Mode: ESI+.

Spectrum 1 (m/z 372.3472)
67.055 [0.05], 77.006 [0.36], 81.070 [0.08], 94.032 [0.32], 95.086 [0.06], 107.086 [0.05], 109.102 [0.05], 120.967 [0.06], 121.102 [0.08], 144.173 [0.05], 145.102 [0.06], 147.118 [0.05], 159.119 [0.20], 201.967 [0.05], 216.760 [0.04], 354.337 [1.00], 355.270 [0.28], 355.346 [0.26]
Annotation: Fragment formulas: 354.337 C22H44NO2+, 95.086 C7H11+, 81.070 C6H9+. Ion formula C22H46NO3+; adduct and structure open. tR 4.4 min.

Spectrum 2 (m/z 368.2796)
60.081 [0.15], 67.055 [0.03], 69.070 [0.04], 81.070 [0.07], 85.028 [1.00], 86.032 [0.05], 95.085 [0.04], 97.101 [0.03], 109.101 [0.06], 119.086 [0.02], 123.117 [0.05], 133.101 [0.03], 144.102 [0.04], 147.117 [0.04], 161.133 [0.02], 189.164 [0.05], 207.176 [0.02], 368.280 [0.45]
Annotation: Assigned ions: 189.164 C14H21+, 123.117 C9H15+, 109.101 C8H13+, 85.028 C4H5O2+, 81.070 C6H9+, 60.081 C3H10N+. Ion formula C21H38NO4+; adduct and structure open. Class: Fatty Acyls. tR 4.4 min.

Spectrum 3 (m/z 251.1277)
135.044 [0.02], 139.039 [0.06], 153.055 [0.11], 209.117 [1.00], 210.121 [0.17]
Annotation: Main product ions: 209.117 C12H17O3+, 153.055 C8H9O3+, 139.039 C7H7O3+. Ion formula C14H19O4+; adduct and structure open. tR 4.5 min.
Ranked candidates: CCCCCc1oc(CCC(=O)O)c(C(=O)O)c1C as [M+H-H2O]+ (0.12); (7-methoxy-2,2-dimethyl-3,4-dihydrochromen-6-yl) acetate, COc1cc2c(cc1OC(C)=O)CCC(C)(C)O2 as [M+H]+ (0.10); something else (0.78)

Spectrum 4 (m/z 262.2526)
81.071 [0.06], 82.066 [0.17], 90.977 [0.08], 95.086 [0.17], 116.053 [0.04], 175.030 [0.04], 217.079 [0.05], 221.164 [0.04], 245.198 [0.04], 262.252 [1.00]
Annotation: Peaks explained: 95.086 C7H11+, 82.066 C5H8N+. Ion formula C18H32N+; adduct and structure open. tR 4.5 min.
Ranked candidates: CC1=CC(=NC2CC(C)CC(C)(C)C2)CC(C)(C)C1 as [M+H]+ (0.11); C=CCC1CC2C(CCC)CC(CC)C3CCC1N32 as [M+H]+ (0.11); CC1CCCCCCCC(C)C(C)C2=NC1CC=C2 as [M+H]+ (0.05); CCCCC1CCC2(C)C3=C(CCC3)CC[N+]2(C)C1 as [M]+ (0.03); something else (0.70)

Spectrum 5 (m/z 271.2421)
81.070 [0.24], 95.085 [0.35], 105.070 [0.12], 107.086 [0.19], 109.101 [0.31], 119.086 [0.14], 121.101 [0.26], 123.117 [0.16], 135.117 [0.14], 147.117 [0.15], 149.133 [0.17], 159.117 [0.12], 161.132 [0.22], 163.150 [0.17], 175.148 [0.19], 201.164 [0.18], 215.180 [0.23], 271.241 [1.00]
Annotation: Ion formula C20H31+; adduct and structure open. tR 4.6 min.

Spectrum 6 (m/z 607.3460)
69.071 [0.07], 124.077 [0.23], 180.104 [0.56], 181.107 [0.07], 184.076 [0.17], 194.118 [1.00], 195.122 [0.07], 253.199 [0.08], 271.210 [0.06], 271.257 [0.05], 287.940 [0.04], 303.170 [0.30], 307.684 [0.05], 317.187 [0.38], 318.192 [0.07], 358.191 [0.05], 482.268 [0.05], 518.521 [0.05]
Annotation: Main product ions: 317.187 C18H25N2O3+, 303.170 C17H23N2O3+, 194.118 C11H16NO2+. Ion C34H47N4O6+, likely [M+H]+ of C34H46N4O6; structure open. Class: Tetrapyrroles and derivatives. tR 4.7 min.

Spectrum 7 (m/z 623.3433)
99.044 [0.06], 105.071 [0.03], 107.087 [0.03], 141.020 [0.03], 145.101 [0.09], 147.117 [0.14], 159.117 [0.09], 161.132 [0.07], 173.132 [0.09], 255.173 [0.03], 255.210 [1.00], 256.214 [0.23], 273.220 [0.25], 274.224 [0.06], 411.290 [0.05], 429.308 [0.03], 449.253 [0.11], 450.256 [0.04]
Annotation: Fragment formulas: 273.220 C19H29O+, 255.210 C19H27+. Ion C33H51O11+, likely [M+H]+ of C33H50O11; structure open. Class: Steroids and steroid derivatives. tR 4.7 min.
Ranked candidates for C33H50O11 [M+H]+: CC1C2C(CC3C4CCC5CC(OC6OC(C(=O)O)C(O)C(O)C6O)CCC5(C)C4CCC32C)OC12CCC(C(=O)O)CO2 (in silico) (0.14); something else (0.86)

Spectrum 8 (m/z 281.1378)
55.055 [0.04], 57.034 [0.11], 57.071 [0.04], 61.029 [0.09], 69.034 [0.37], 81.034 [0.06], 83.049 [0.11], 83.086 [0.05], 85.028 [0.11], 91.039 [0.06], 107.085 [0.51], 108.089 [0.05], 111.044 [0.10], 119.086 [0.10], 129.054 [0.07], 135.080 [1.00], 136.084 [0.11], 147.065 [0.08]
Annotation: Assigned ions: 135.080 C9H11O+, 107.085 C8H11+. Ion formula C15H21O5+; adduct and structure open. tR 4.8 min.
Ranked candidates for C15H22O6 [M+H-H2O]+: Cc1ccc(C2OC(CO)C(O)C(C(O)CO)O2)cc1C (0.27); Cc1ccc(C2OCC(O)C(C(O)C(O)CO)O2)cc1C (0.09); Cc1ccc(C2OCC(O)C(C(O)C(O)CO)O2)c(C)c1 (0.07); something else (0.57)

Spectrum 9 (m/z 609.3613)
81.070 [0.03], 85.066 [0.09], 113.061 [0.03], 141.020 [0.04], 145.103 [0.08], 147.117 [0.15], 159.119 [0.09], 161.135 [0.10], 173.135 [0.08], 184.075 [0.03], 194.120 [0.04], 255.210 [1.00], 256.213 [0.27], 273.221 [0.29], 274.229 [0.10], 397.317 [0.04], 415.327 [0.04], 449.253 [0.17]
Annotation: Peaks explained: 273.221 C19H29O+, 255.210 C19H27+. Ion C33H53O10+, likely [M+H]+ of C33H52O10; structure open. Class: Steroids and steroid derivatives. tR 4.8 min.

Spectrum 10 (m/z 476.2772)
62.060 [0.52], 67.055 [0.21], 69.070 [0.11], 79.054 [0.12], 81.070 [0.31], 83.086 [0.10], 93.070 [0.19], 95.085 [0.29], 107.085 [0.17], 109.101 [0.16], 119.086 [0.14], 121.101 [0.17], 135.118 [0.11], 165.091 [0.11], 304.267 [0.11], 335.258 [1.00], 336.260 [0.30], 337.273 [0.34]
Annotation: Fragment formulas: 337.273 C21H37O3+, 335.258 C21H35O3+, 62.060 C2H8NO+. lysophosphatidylethanolamine; LPE 18:3; C23H42NO7P; [M+H]+. tR 4.9 min.

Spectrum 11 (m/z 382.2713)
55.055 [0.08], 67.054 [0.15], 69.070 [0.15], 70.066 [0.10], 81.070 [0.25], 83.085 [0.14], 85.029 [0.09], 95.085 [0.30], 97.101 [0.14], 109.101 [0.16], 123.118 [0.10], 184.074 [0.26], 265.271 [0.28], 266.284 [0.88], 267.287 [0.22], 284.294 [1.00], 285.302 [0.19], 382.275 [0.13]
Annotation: Assigned ions: 284.294 C18H38NO+, 184.074 C5H15NO4P+, 95.085 C7H11+. Lipid SPBP 18:0;O2 (C18H40NO5P, [M+H]+); chains and positions are not fixed. tR 4.9 min.

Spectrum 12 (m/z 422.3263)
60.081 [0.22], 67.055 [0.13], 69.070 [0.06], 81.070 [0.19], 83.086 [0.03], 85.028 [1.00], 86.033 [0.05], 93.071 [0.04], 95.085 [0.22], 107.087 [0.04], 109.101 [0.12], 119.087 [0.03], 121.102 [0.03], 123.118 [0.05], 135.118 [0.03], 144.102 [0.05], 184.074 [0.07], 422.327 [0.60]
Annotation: Main product ions: 95.085 C7H11+, 85.028 C4H5O2+. Ion formula C25H44NO4+; adduct and structure open. Class: Fatty Acyls. tR 4.9 min.

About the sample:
Organism or sample type: Homo sapiens
Acquired on: Q Exactive
Preparation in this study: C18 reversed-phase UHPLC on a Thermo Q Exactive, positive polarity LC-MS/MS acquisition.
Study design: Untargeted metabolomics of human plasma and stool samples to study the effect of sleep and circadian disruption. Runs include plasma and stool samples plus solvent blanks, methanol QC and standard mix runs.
Method: C18 RP-UHPLC, positive mode, Q Exactive
Material: blood plasma
Study: ONR HumanStudy
Repository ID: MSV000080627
